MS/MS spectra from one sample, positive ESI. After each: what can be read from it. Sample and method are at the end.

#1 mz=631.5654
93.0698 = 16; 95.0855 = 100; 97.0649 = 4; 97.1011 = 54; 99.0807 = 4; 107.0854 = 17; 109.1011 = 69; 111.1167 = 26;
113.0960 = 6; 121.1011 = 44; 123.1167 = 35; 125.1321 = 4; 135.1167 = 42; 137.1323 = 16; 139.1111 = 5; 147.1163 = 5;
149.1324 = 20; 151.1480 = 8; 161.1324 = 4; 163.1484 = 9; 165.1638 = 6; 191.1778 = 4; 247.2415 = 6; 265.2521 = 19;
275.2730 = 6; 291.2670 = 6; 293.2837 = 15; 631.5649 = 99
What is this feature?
Composition C41H75O4+; not identified further. Estimated probability 0.99. Elutes at 4363 s.
Assigned peaks: 93.0698: C7H9+; 95.0855: C7H11+; 97.1011: C7H13+; 99.0807: C6H11O+; 107.0854: C8H11+; 109.1011: C8H13+; 111.1167: C8H15+; 113.0960: C7H13O+; 121.1011: C9H13+; 123.1167: C9H15+; 135.1167: C10H15+; 137.1323: C10H17+; 139.1111: C9H15O+; 147.1163: C11H15+; 149.1324: C11H17+; 151.1480: C11H19+; 163.1484: C12H19+; 165.1638: C12H21+; 247.2415: C18H31+; 265.2521: C18H33O+; 275.2730: C20H35+; 291.2670: C20H35O+; 293.2837: C20H37O+; 631.5649: C41H75O4+ precursor

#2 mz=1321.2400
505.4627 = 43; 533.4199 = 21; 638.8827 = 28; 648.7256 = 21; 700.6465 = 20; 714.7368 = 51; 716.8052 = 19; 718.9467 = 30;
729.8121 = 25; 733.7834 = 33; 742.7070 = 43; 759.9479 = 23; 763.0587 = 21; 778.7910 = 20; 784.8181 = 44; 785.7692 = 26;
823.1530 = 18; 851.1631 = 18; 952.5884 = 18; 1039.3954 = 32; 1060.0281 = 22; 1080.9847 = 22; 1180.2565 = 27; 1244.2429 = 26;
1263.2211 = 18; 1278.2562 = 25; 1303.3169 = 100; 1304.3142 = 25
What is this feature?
No annotation. Elutes at 4364 s.

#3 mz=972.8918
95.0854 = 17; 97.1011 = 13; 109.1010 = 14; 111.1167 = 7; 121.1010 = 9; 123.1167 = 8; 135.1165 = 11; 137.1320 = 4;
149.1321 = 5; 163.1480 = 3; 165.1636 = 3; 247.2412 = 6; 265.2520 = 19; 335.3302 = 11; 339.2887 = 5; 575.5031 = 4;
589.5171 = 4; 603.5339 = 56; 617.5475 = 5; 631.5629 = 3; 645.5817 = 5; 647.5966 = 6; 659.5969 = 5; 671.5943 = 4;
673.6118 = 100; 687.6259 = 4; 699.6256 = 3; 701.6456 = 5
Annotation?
triacylglycerol; TG 59:3; C62H114O6; [M+NH4]+. Only the total of carbons and double bonds is known. Elutes at 4367 s.
Assigned peaks: 95.0854: C7H11+; 97.1011: C7H13+; 109.1010: C8H13+; 111.1167: C8H15+; 121.1010: C9H13+; 123.1167: C9H15+; 135.1165: C10H15+; 137.1320: C10H17+; 149.1321: C11H17+; 247.2412: C18H31+; 265.2520: C18H33O+; 335.3302: C23H43O+; 339.2887: C21H39O3+; 603.5339: C39H71O4+; 617.5475: C40H73O4+; 645.5817: C42H77O4+; 647.5966: C42H79O4+; 659.5969: C43H79O4+; 673.6118: C44H81O4+; 701.6456: C46H85O4+

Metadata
Sample origin: Homo sapiens
MS platform: LTQ Orbitrap Velos
Preparation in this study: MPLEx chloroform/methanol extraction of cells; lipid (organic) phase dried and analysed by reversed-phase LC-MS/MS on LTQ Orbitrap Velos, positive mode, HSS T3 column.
Material: primary human airway epithelial cells
Extract: MPLEx chloroform/methanol, lipid phase
Time: 0 h
Method: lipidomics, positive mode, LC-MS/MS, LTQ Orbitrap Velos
Treatment: icMERS-CoV infection
Data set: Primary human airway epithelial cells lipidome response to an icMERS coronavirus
